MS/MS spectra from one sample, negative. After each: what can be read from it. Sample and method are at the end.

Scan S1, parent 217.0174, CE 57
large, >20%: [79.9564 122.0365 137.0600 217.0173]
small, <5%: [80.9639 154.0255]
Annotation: C8H9O5S-; most likely C8H10O5S as [M-H]-. No structure assigned. Likely class: Organic sulfuric acids and derivatives. Estimated probability 0.87. It comes off at 0.4 min.
Chance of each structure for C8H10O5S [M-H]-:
2-methoxy-4-methylphenol sulfate, COc1cc(C)ccc1OS(=O)(=O)O: 0.39
not listed: 0.61

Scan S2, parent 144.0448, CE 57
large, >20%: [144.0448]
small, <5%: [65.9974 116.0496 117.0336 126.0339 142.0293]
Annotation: C9H6NO-; most likely C9H7NO as [M-H]-. No structure assigned. Likely class: Indoles and derivatives. Estimated probability 1.00. It comes off at 0.4 min.

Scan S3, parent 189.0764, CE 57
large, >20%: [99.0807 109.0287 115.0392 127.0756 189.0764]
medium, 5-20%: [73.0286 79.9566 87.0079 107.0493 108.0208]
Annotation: Ion formula C8H13O5-; adduct and structure open. Estimated probability 1.00. It comes off at 0.4 min.

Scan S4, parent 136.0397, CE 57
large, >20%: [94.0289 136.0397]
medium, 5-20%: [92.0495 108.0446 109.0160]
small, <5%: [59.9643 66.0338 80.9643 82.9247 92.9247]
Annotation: C7H6NO2-; most likely C7H7NO2 as [M-H]-. No structure assigned. Estimated probability 0.82. It comes off at 0.4 min.

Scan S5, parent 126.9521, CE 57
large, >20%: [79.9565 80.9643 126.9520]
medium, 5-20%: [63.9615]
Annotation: CH3O3S2-; most likely CH4O3S2 as [M-H]-. No structure assigned. Estimated probability 0.99. It comes off at 0.4 min.
Chance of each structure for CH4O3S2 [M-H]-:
sulfanylmethanesulfonic acid, O=S(=O)(O)CS: 0.38
sulfosulfanylmethane, CSS(=O)(=O)O: 0.37
not listed: 0.25

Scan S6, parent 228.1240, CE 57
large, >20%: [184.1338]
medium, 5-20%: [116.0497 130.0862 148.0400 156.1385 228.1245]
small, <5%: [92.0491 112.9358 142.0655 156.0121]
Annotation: C11H18NO4-; most likely C11H19NO4 as [M-H]-. No structure assigned. Likely class: Carboxylic acids and derivatives. Estimated probability 0.98. It comes off at 0.4 min.

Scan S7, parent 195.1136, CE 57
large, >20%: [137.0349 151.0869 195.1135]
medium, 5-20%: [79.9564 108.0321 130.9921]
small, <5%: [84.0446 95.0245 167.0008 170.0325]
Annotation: C10H15N2O2-; most likely C10H16N2O2 as [M-H]-. No structure assigned. Estimated probability 0.98. It comes off at 0.4 min.
Chance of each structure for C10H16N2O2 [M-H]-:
CC(C)Cc1ncc(C(C)O)[nH]c1=O (in silico): 0.13
CCC(C)c1ncc(C(C)O)[nH]c1=O (in silico): 0.05
CC(C)Cc1cnc(C(C)O)c(=O)[nH]1 (in silico): 0.04
not listed: 0.78

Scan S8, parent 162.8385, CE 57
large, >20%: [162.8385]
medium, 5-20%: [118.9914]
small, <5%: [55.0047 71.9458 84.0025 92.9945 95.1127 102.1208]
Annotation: No annotation. It comes off at 0.5 min.

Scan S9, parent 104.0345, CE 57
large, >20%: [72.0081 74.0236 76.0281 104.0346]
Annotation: C3H6NO3-; most likely C3H7NO3 as [M-H]-. No structure assigned. Estimated probability 0.96. It comes off at 0.4 min.
Chance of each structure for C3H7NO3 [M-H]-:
SERINE, NC(CO)C(=O)O: 0.21
2,3-dihydroxypropanamide, NC(=O)C(O)CO: 0.05
not listed: 0.74

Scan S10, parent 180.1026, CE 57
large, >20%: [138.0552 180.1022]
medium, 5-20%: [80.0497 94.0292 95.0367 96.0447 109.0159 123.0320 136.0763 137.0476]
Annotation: C10H14NO2-; most likely C10H15NO2 as [M-H]-. No structure assigned. Estimated probability 0.91. It comes off at 0.4 min.

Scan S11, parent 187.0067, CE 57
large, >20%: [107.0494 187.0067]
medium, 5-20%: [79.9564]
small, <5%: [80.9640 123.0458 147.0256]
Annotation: C7H7O4S-; most likely C7H8O4S as [M-H]-. No structure assigned. Estimated probability 0.97. It comes off at 0.4 min.
Chance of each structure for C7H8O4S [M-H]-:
p-Cresol sulfate, Cc1ccc(OS(=O)(=O)O)cc1: 0.15
o-cresol sulfate, Cc1ccccc1OS(=O)(=O)O: 0.09
4-methyl-3-oxocyclohexa-1,5-diene-1-sulfonic acid, CC1C=CC(S(=O)(=O)O)=CC1=O: 0.05
3-prop-2-enylfuran-2-sulfonic acid, C=CCc1ccoc1S(=O)(=O)O: 0.05
(3-methylphenyl) hydrogen sulfate, Cc1cccc(OS(=O)(=O)O)c1: 0.04
not listed: 0.62

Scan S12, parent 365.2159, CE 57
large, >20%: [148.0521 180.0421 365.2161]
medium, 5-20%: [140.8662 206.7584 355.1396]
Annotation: No annotation. It comes off at 0.4 min.

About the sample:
Mass spectrometer: Thermo Q Exactive HF hybrid Orbitrap
Study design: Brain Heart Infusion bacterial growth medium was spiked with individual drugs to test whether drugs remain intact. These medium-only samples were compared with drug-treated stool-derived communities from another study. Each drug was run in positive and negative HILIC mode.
This injection: run type: medium control; medium: Brain Heart Infusion; dose: 20 µM; material: bacterial growth medium; treatment: Enalaprilmaleate
Project: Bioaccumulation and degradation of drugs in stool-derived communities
